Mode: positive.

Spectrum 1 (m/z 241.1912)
[97.1013, 11.0] (C7H13+)
[114.0915, 8.6] (C6H12NO+)
[114.1278, 100.0] (C7H16N+)
[123.0804, 5.4]
[135.0806, 5.6]
[163.0754, 4.6]
[177.0910, 4.1]
[181.0852, 5.3]
[223.0959, 4.4]
[223.1807, 37.4] (C13H23N2O+)
[241.1914, 67.7] (C13H25N2O2+ (precursor))
Best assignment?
Composition C13H25N2O2+; not identified further. Observed at 4.0 min.

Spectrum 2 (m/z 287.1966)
[83.0857, 6.4] (C6H11+)
[100.1121, 35.9] (C6H14N+)
[142.1227, 100.0] (C8H16NO+)
[159.1493, 12.2] (C8H19N2O+)
[182.1538, 4.1] (C11H20NO+)
[210.1489, 22.8] (C12H20NO2+)
[228.1596, 14.2] (C12H22NO3+)
[269.1861, 63.6] (C14H25N2O3+)
[287.1994, 8.7] (C14H27N2O4+ (precursor))
Identity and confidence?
Likely formula C14H26N2O4 ([M+H]+, ion C14H27N2O4+). Class: Fatty Acyls. Observed at 3.9 min.
Ranked candidates for C14H26N2O4 [M+H]+: CC(=O)NCCCCCCNC(=O)CCCCC(=O)O (in silico) 17%; something else 83%

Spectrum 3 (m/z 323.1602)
[124.0757, 4.2] (C7H10NO+)
[173.0959, 4.3] (C12H13O+)
[180.1020, 5.3] (C10H14NO2+)
[189.0906, 4.5] (C12H13O2+)
[194.1176, 18.3] (C11H16NO2+)
[245.1271, 3.7]
[259.1055, 7.0]
[263.0969, 3.7]
[263.1395, 24.2] (C14H19N2O3+)
[273.1231, 20.4] (C15H17N2O3+)
[277.1140, 4.5]
[278.1388, 3.7] (C15H20NO4+)
[291.1007, 5.8]
[291.1337, 50.7] (C15H19N2O4+)
[305.1096, 8.7]
[305.1482, 17.1]
[306.1342, 5.8] (C16H20NO5+)
[323.1589, 100.0] (C16H23N2O5+ (precursor))
Annotation?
Ion formula probably C16H23N2O5+. Observed at 4.0 min.

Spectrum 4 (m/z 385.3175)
[100.1121, 33.0] (C6H14N+)
[117.1386, 1.5] (C6H17N2+)
[142.1227, 18.1] (C8H16NO+)
[159.1493, 2.4] (C8H19N2O+)
[209.1648, 11.7] (C12H21N2O+)
[210.1488, 5.0] (C12H20NO2+)
[227.1757, 4.8] (C12H23N2O2+)
[228.1599, 2.8] (C12H22NO3+)
[269.1865, 5.8] (C14H25N2O3+)
[321.0968, 1.8]
[367.3065, 4.5] (C20H39N4O2+)
[368.1371, 1.5]
[385.3175, 100.0] (C20H41N4O3+ (precursor))
What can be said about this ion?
Likely formula C20H40N4O3 ([M+H]+, ion C20H41N4O3+). Class: Carboxylic acids and derivatives. Observed at 3.5 min.
Ranked candidates for C20H40N4O3 [M+H]+: CC(=O)NCCCCCCNC(=O)CCCCC(=O)NCCCCCCN (in silico) 19%; something else 81%

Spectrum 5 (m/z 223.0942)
[81.0701, 2.1] (C6H9+)
[95.0492, 2.3] (C6H7O+)
[97.0648, 6.6] (C6H9O+)
[107.0857, 2.0] (C8H11+)
[109.0648, 16.4] (C7H9O+)
[121.0650, 1.8] (C8H9O+)
[121.1012, 3.1] (C9H13+)
[135.1168, 8.5]
[145.1013, 3.2]
[159.1175, 5.9]
[160.1238, 1.8]
[163.0758, 1.7] (C10H11O2+)
[163.1118, 9.3]
[177.0912, 1.7]
[177.1273, 8.4]
[187.1116, 4.2]
[205.1220, 11.4]
[223.0943, 100.0] (C10H16NaO4+ (precursor))
Best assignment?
Likely formula C10H16O4 ([M+Na]+, ion C10H16NaO4+). Observed at 4.4 min.

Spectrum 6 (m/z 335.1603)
[88.0758, 13.3] (C4H10NO+)
[229.0982, 14.4] (C13H13N2O2+)
[230.1056, 4.3]
[243.1117, 5.0]
[271.1057, 5.6]
[275.1371, 4.4]
[285.1236, 9.9] (C16H17N2O3+)
[286.1082, 5.3] (C16H16NO4+)
[303.1340, 100.0] (C16H19N2O4+)
[317.1464, 8.2]
[335.1596, 65.9] (C17H23N2O5+ (precursor))
Identity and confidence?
Composition C17H23N2O5+; not identified further. Observed at 3.9 min.

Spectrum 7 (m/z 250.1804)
[91.0543, 32.4] (C7H7+)
[122.0965, 1.7] (C8H12N+)
[123.0677, 1.4]
[138.0912, 2.8] (C8H12NO+)
[155.0703, 1.5]
[158.1177, 14.1] (C8H16NO2+)
[162.0905, 1.4] (C10H12NO+)
[169.0864, 1.5]
[190.0864, 1.5]
[190.1215, 1.4]
[204.1010, 2.7]
[204.1391, 1.6] (C13H18NO+)
[218.0817, 1.9]
[222.1125, 1.4]
[232.0607, 2.4]
[232.0963, 6.1]
[232.1327, 4.4]
[250.1807, 100.0] (C15H24NO2+ (precursor))
Which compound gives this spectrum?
Composition C15H24NO2+; not identified further. Observed at 3.7 min.
Ranked candidates for C15H23NO2 [M+H]+: 8-(benzylamino)octanoic acid, O=C(O)CCCCCCCNCc1ccccc1 27%; 6-(1-phenylpropan-2-ylamino)hexanoic acid, CC(Cc1ccccc1)NCCCCCC(=O)O 10%; something else 63%

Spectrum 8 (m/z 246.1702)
[86.0966, 61.5] (C5H12N+)
[87.0806, 7.3] (C5H11O+)
[104.1070, 17.6] (C5H14NO+)
[111.0441, 21.1] (C6H7O2+)
[112.0758, 10.5] (C6H10NO+)
[115.0755, 6.8] (C6H11O2+)
[128.0705, 11.4] (C6H10NO2+)
[129.0547, 6.9] (C6H9O3+)
[140.0704, 7.1]
[168.1384, 20.2] (C10H18NO+)
[169.0860, 5.4] (C9H13O3+)
[172.0969, 19.4] (C8H14NO3+)
[186.1490, 26.6] (C10H20NO2+)
[196.1333, 53.9] (C11H18NO2+)
[211.0966, 5.9]
[214.1082, 53.8]
[214.1436, 100.0] (C11H20NO3+)
[246.1682, 13.0] (C12H24NO4+ (precursor))
What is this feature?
Composition C12H24NO4+; not identified further. Observed at 4.2 min.

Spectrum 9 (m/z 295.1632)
[123.0802, 5.3]
[161.0959, 7.9] (C11H13O+)
[165.0659, 19.5]
[175.0746, 6.0] (C11H11O2+)
[179.0680, 10.6] (C8H12NaO3+)
[189.0907, 7.9] (C12H13O2+)
[195.0994, 6.7] (C9H16NaO3+)
[203.1065, 7.2] (C13H15O2+)
[231.1004, 6.2]
[237.1096, 19.5] (C11H18NaO4+)
[249.1124, 5.7]
[259.1317, 5.6]
[263.1071, 15.1]
[263.1393, 13.2]
[277.1124, 10.0]
[277.1505, 8.3]
[278.1398, 5.8]
[295.1635, 100.0] (C13H24N2NaO4+ (precursor))
What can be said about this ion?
Composition C13H24N2NaO4+; not identified further. Class: Fatty Acyls. This ion alone may not settle the call. Observed at 4.0 min.

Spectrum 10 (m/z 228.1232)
[86.0602, 100.0] (C4H8NO+)
[100.1121, 90.1] (C6H14N+)
[101.0598, 34.6] (C5H9O2+)
[101.1155, 79.7]
[111.0442, 8.4] (C6H7O2+)
[136.0756, 7.0] (C8H10NO+)
[150.0914, 93.7] (C9H12NO+)
[152.1071, 17.6] (C9H14NO+)
[168.0642, 7.3]
[168.1019, 34.2] (C9H14NO2+)
[178.0863, 84.4] (C10H12NO2+)
[182.0805, 10.9] (C9H12NO3+)
[196.0970, 18.9] (C10H14NO3+)
[200.1280, 20.6] (C10H18NO3+)
[210.0754, 8.5]
[210.1119, 13.1] (C11H16NO3+)
[210.1683, 46.3]
[228.1210, 18.7] (C11H18NO4+ (precursor))
Annotation?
Composition C11H18NO4+; not identified further. Observed at 3.6 min.

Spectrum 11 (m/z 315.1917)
[95.0494, 2.8] (C6H7O+)
[109.0650, 3.1] (C7H9O+)
[140.0712, 3.3] (C7H10NO2+)
[151.0759, 2.9] (C9H11O2+)
[157.0984, 2.9]
[176.1079, 2.9]
[194.1174, 6.3] (C11H16NO2+)
[205.0860, 3.0] (C12H13O3+)
[222.1121, 4.6] (C12H16NO3+)
[226.1441, 4.9] (C12H20NO3+)
[236.1287, 3.4] (C13H18NO3+)
[251.0903, 4.0]
[254.1386, 18.3] (C13H20NO4+)
[269.1513, 3.1]
[283.1656, 7.4] (C14H23N2O4+)
[297.1806, 7.6] (C15H25N2O4+)
[298.1325, 3.8]
[315.1935, 100.0] (C15H27N2O5+ (precursor))
Identity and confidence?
Ion C15H27N2O5+; neutral C15H26N2O5, RDBE 4; structure open. Observed at 3.3 min.

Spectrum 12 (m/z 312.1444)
[127.0387, 8.3] (C6H7O3+)
[138.0911, 7.8] (C8H12NO+)
[175.0753, 12.6] (C11H11O2+)
[206.1172, 10.5] (C12H16NO2+)
[207.1016, 12.3] (C12H15O3+)
[220.0970, 9.1] (C12H14NO3+)
[234.1120, 16.9] (C13H16NO3+)
[248.0915, 8.2] (C13H14NO4+)
[262.1076, 25.8] (C14H16NO4+)
[266.1034, 9.3] (C13H16NO5+)
[266.1391, 20.8] (C14H20NO4+)
[276.0915, 7.7]
[276.1218, 9.9]
[280.1176, 42.5] (C14H18NO5+)
[294.0977, 18.0]
[294.1339, 28.7] (C15H20NO5+)
[295.1181, 13.0] (C15H19O6+)
[312.1450, 100.0] (C15H22NO6+ (precursor))
Which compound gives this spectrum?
Likely formula C15H21NO6 ([M+H]+, ion C15H22NO6+). Observed at 3.6 min.

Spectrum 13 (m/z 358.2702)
[83.0856, 1.5] (C6H11+)
[100.1121, 33.3] (C6H14N+)
[114.0914, 33.7] (C6H12NO+)
[117.1385, 1.8] (C6H17N2+)
[209.1649, 11.5] (C12H21N2O+)
[213.1964, 2.4] (C12H25N2O+)
[227.1753, 5.4] (C12H23N2O2+)
[242.1394, 2.5] (C12H20NO4+)
[259.0968, 1.9]
[277.1077, 1.9]
[295.1187, 2.1]
[305.1020, 3.1]
[322.2505, 2.7]
[323.1129, 5.1]
[340.1036, 1.4]
[340.2596, 6.5] (C18H34N3O3+)
[341.1244, 3.9]
[358.2700, 100.0] (C18H36N3O4+ (precursor))
What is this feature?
Likely formula C18H35N3O4 ([M+H]+, ion C18H36N3O4+). Class: Fatty Acyls. Observed at 3.3 min.
Ranked candidates for C18H35N3O4 [M+H]+: 6-[6-(6-aminohexanoylamino)hexanoylamino]hexanoic acid, NCCCCCC(=O)NCCCCCC(=O)NCCCCCC(=O)O 6%; NCCCCCCNC(=O)CCCCC(=O)NCCCCCC(=O)O (in silico) 5%; something else 89%

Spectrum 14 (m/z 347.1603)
[241.0977, 17.3] (C14H13N2O2+)
[242.1046, 5.6]
[283.1077, 4.6] (C16H15N2O3+)
[287.1400, 4.3] (C16H19N2O3+)
[315.1342, 100.0] (C17H19N2O4+)
[347.1607, 37.3] (C18H23N2O5+ (precursor))
Annotation?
Composition C18H23N2O5+; not identified further. Observed at 3.8 min.

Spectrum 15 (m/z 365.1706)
[193.0810, 1.8]
[255.1114, 4.0]
[273.1214, 2.5]
[274.1311, 3.0]
[287.1380, 6.3]
[289.1527, 2.7]
[301.1141, 4.0]
[305.1490, 3.5] (C16H21N2O4+)
[315.1336, 8.4] (C17H19N2O4+)
[319.1243, 2.4]
[319.1648, 5.2] (C17H23N2O4+)
[329.1441, 1.9]
[333.1078, 2.1]
[333.1445, 28.0] (C17H21N2O5+)
[347.1183, 5.1]
[347.1601, 32.4] (C18H23N2O5+)
[348.1485, 1.8]
[365.1709, 100.0] (C18H25N2O6+ (precursor))
What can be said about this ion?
Composition C18H25N2O6+; not identified further. Observed at 3.8 min.

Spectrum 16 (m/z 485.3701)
[83.0857, 2.5] (C6H11+)
[100.1121, 36.7] (C6H14N+)
[111.0442, 2.0] (C6H7O2+)
[128.0708, 2.4] (C6H10NO2+)
[182.1540, 4.9] (C11H20NO+)
[209.1651, 14.5] (C12H21N2O+)
[210.1490, 23.9] (C12H20NO2+)
[227.1757, 4.7] (C12H23N2O2+)
[228.1596, 2.1] (C12H22NO3+)
[242.1755, 3.9] (C13H24NO3+)
[259.2020, 5.5] (C13H27N2O3+)
[326.2803, 1.7] (C18H36N3O2+)
[337.2119, 2.9]
[343.3072, 2.4] (C18H39N4O2+)
[369.2382, 1.5] (C19H33N2O5+)
[453.3438, 5.0] (C24H45N4O4+)
[467.3605, 3.3] (C25H47N4O4+)
[485.3701, 100.0] (C25H49N4O5+ (precursor))
Which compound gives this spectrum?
Likely formula C25H48N4O5 ([M+H]+, ion C25H49N4O5+). Class: Carboxylic acids and derivatives. Observed at 4.6 min.

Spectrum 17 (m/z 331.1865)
[83.0857, 19.0] (C6H11+)
[86.0602, 24.6] (C4H8NO+)
[100.0394, 63.5] (C4H6NO2+)
[100.1120, 15.4] (C6H14N+)
[101.0598, 14.3] (C5H9O2+)
[115.0390, 18.1] (C5H7O3+)
[150.0916, 21.3] (C9H12NO+)
[178.0863, 41.1] (C10H12NO2+)
[182.0815, 50.2] (C9H12NO3+)
[182.1176, 100.0] (C10H16NO2+)
[196.0968, 12.1] (C10H14NO3+)
[199.1440, 21.2] (C10H19N2O2+)
[200.1279, 20.5] (C10H18NO3+)
[214.1082, 17.6] (C10H16NO4+)
[228.1232, 24.2] (C11H18NO4+)
[281.1502, 58.3] (C14H21N2O4+)
[299.1609, 45.5] (C14H23N2O5+)
[313.1770, 34.2]
Which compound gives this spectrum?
Likely formula C15H26N2O6 ([M+H]+, ion C15H27N2O6+). Observed at 4.1 min.

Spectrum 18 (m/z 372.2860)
[83.0857, 1.6] (C6H11+)
[96.0808, 6.9] (C6H10N+)
[100.1121, 38.7] (C6H14N+)
[114.0914, 13.0] (C6H12NO+)
[117.1388, 2.2] (C6H17N2+)
[129.0910, 6.3] (C7H13O2+)
[178.1226, 1.9] (C11H16NO+)
[206.1177, 7.0]
[209.1650, 14.1] (C12H21N2O+)
[224.1283, 9.7]
[227.1756, 6.4] (C12H23N2O2+)
[228.1595, 2.3] (C12H22NO3+)
[256.1545, 6.3] (C13H22NO4+)
[340.2592, 1.9] (C18H34N3O3+)
[354.2751, 2.7] (C19H36N3O3+)
[372.2860, 100.0] (C19H38N3O4+ (precursor))
What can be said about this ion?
Likely formula C19H37N3O4 ([M+H]+, ion C19H38N3O4+). Class: Fatty Acyls. Observed at 4.2 min.

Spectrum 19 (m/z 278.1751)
[76.0947, 2.1]
[85.0649, 4.5] (C5H9O+)
[95.0496, 1.6] (C6H7O+)
[100.0760, 2.3] (C5H10NO+)
[120.0813, 1.7] (C8H10N+)
[124.0766, 1.7] (C7H10NO+)
[194.1175, 18.8] (C11H16NO2+)
[214.1229, 1.6] (C14H16NO+)
[218.1187, 2.1] (C13H16NO2+)
[220.1701, 1.7] (C14H22NO+)
[232.1340, 1.7] (C14H18NO2+)
[233.1297, 2.0]
[243.0873, 2.3]
[246.1133, 2.5]
[260.0938, 3.7]
[260.1272, 4.9]
[260.1680, 2.6]
[278.1761, 100.0] (C16H24NO3+ (precursor))
Identity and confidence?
Composition C16H24NO3+; not identified further. Observed at 3.4 min.

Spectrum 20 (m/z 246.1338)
[86.0601, 100.0] (C4H8NO+)
[104.0706, 6.2] (C4H10NO2+)
[111.0441, 20.0] (C6H7O2+)
[115.0754, 11.9] (C6H11O2+)
[129.0546, 8.4] (C6H9O3+)
[143.0703, 7.8] (C7H11O3+)
[150.0914, 10.5] (C9H12NO+)
[161.0808, 8.4] (C7H13O4+)
[178.0862, 15.7] (C10H12NO2+)
[186.1125, 5.5] (C9H16NO3+)
[196.0968, 5.5] (C10H14NO3+)
[214.1072, 6.4] (C10H16NO4+)
What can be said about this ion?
Likely formula C11H19NO5 ([M+H]+, ion C11H20NO5+). Class: Carboxylic acids and derivatives. Observed at 3.7 min.
Ranked candidates for C11H19NO5 [M+H]+: O=C(O)CCCCCC(=O)NCCCC(=O)O (in silico) 20%; something else 80%

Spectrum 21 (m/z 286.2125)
[83.0858, 6.7] (C6H11+)
[100.0757, 4.4] (C5H10NO+)
[100.1122, 31.4] (C6H14N+)
[128.0705, 7.1] (C6H10NO2+)
[142.1227, 100.0] (C8H16NO+)
[152.1084, 6.9]
[159.1494, 18.1] (C8H19N2O+)
[210.1488, 21.4] (C12H20NO2+)
[228.1596, 16.4] (C12H22NO3+)
[236.0919, 5.7]
[241.0720, 15.8]
[251.0922, 5.6]
[254.1028, 4.5]
[268.1180, 9.2]
[268.2282, 5.8]
[269.1015, 6.9]
[269.1862, 73.7] (C14H25N2O3+)
[286.2105, 22.4] (C14H28N3O3+ (precursor))
What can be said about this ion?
Likely formula C14H27N3O3 ([M+H]+, ion C14H28N3O3+). Observed at 3.3 min.

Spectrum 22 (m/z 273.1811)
[96.0808, 59.4] (C6H10N+)
[97.0649, 6.7] (C6H9O+)
[100.0757, 11.6] (C5H10NO+)
[111.0441, 12.8] (C6H7O2+)
[114.0914, 100.0] (C6H12NO+)
[128.0706, 20.1] (C6H10NO2+)
[129.0910, 41.7] (C7H13O2+)
[146.1176, 15.0] (C7H16NO2+)
[178.1227, 15.4] (C11H16NO+)
[180.1385, 8.9] (C11H18NO+)
[181.0856, 6.8] (C10H13O3+)
[206.1177, 49.6] (C12H16NO2+)
[224.1283, 88.7] (C12H18NO3+)
[228.1595, 39.3] (C12H22NO3+)
[241.1273, 5.5]
[256.1544, 98.2] (C13H22NO4+)
Identity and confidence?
Likely formula C13H24N2O4 ([M+H]+, ion C13H25N2O4+). Class: Fatty Acyls. Observed at 4.2 min.
Ranked candidates for C13H24N2O4 [M+H]+: COC(=O)CCCCCNC(=O)CCCCC(N)=O (in silico) 19%; something else 81%

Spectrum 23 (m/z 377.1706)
[281.0920, 4.3] (C16H13N2O3+)
[285.1231, 6.8] (C16H17N2O3+)
[313.1168, 5.2]
[314.1259, 14.4] (C17H18N2O4+•)
[317.1497, 56.8] (C17H21N2O4+)
[345.1447, 100.0] (C18H21N2O5+)
[377.1705, 63.3] (C19H25N2O6+ (precursor))
What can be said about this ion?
Likely formula C19H24N2O6 ([M+H]+, ion C19H25N2O6+). Observed at 4.1 min.

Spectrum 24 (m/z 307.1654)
[123.0806, 3.1]
[124.0756, 3.3] (C7H10NO+)
[128.0819, 3.4]
[138.0912, 3.4] (C8H12NO+)
[159.0803, 2.9] (C11H11O+)
[165.0911, 12.2] (C10H13O2+)
[173.0959, 3.5] (C12H13O+)
[177.0910, 2.7] (C11H13O2+)
[201.0891, 4.4]
[215.1187, 3.0] (C13H15N2O+)
[247.1101, 5.1]
[247.1452, 3.1] (C14H19N2O2+)
[261.1214, 4.9]
[275.1040, 5.9]
[275.1388, 35.7] (C15H19N2O3+)
[289.1171, 8.8]
[289.1541, 14.2] (C16H21N2O3+)
[307.1661, 100.0] (C16H23N2O4+ (precursor))
What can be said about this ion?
Composition C16H23N2O4+; not identified further. Observed at 3.8 min.

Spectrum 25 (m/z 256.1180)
[136.0757, 5.7] (C8H10NO+)
[164.0706, 9.4] (C9H10NO2+)
[192.0655, 35.0] (C10H10NO3+)
[196.0967, 20.7] (C10H14NO3+)
[207.1236, 4.4]
[224.0919, 100.0] (C11H14NO4+)
[256.1182, 6.6] (C12H18NO5+ (precursor))
What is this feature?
Likely formula C12H17NO5 ([M+H]+, ion C12H18NO5+). Observed at 4.7 min.
Ranked candidates for C12H17NO5 [M+H]+: COC(=O)CCC1(C)C=C(CC(=O)OC)NC1=O 8%; COC(=O)C=C1CNC(=O)C1(C)CCC(=O)OC 6%; COC(=O)CCC1C(=O)NC2(C)OC(=O)CC12C 4%; something else 82%

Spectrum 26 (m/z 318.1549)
[85.0649, 61.0] (C5H9O+)
[99.0441, 20.0] (C5H7O2+)
[112.0758, 29.4]
[113.0598, 100.0] (C6H9O2+)
[145.0859, 39.4] (C7H13O3+)
[156.0654, 34.8] (C7H10NO3+)
[177.0911, 20.7] (C11H13O2+)
[205.0862, 23.4] (C12H13O3+)
[237.1131, 28.9] (C13H17O4+)
[255.0867, 24.0] (C12H15O6+)
[258.1497, 19.9]
[265.1069, 37.8] (C14H17O5+)
[283.0846, 35.3]
[283.1144, 39.0]
[286.1439, 21.7]
[300.1586, 24.6]
[300.1961, 19.7]
[301.1278, 28.4] (C14H21O7+)
Which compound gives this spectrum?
Composition C14H24NO7+; not identified further. Observed at 3.5 min.

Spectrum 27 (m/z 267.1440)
[89.0598, 19.3] (C4H9O2+)
[117.0546, 100.0] (C5H9O3+)
[133.0859, 11.5] (C6H13O3+)
What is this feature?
Likely formula C11H22O7 ([M+H]+, ion C11H23O7+). Class: Carboxylic acids and derivatives. Observed at 3.4 min.
Ranked candidates for C11H22O7 [M+H]+: COC(=O)COCCOCCOCCOCCO 22%; something else 78%

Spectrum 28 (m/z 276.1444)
[84.0446, 30.9] (C4H6NO+)
[97.0649, 33.2] (C6H9O+)
[111.0441, 40.6] (C6H7O2+)
[115.0756, 26.5] (C6H11O2+)
[116.0707, 30.7] (C5H10NO2+)
[117.0547, 27.7] (C5H9O3+)
[129.0549, 26.8] (C6H9O3+)
[134.0812, 28.2] (C5H12NO3+)
[155.0704, 28.7] (C8H11O3+)
[157.0862, 46.7] (C8H13O3+)
[181.0860, 61.1] (C10H13O3+)
[201.0758, 29.1] (C9H13O5+)
[223.0972, 27.3] (C12H15O4+)
[226.1074, 100.0] (C11H16NO4+)
[241.1073, 79.0] (C12H17O5+)
[244.1182, 61.8] (C11H18NO5+)
[258.1318, 23.3]
[259.1177, 70.0] (C12H19O6+)
Annotation?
Composition C12H22NO6+; not identified further. Observed at 3.8 min.

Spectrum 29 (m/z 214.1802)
[79.0544, 1.1] (C6H7+)
[87.0806, 1.0] (C5H11O+)
[96.0807, 1.5] (C6H10N+)
[97.0648, 3.5] (C6H9O+)
[114.0914, 15.7] (C6H12NO+)
[129.0910, 16.4] (C7H13O2+)
[146.1176, 14.3] (C7H16NO2+)
[154.0860, 0.7]
[172.0967, 0.9]
[214.1802, 100.0] (C12H24NO2+ (precursor))
What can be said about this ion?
Composition C12H24NO2+; not identified further. Class: Fatty Acyls. Observed at 3.9 min.

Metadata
Source given for the study: environmental samples
Mass spectrometer: Q Exactive
Sample: material: seawater dissolved organic matter extract; extract: PPL solid-phase extraction, methanol eluate; setting: dark incubation experiment
Dataset: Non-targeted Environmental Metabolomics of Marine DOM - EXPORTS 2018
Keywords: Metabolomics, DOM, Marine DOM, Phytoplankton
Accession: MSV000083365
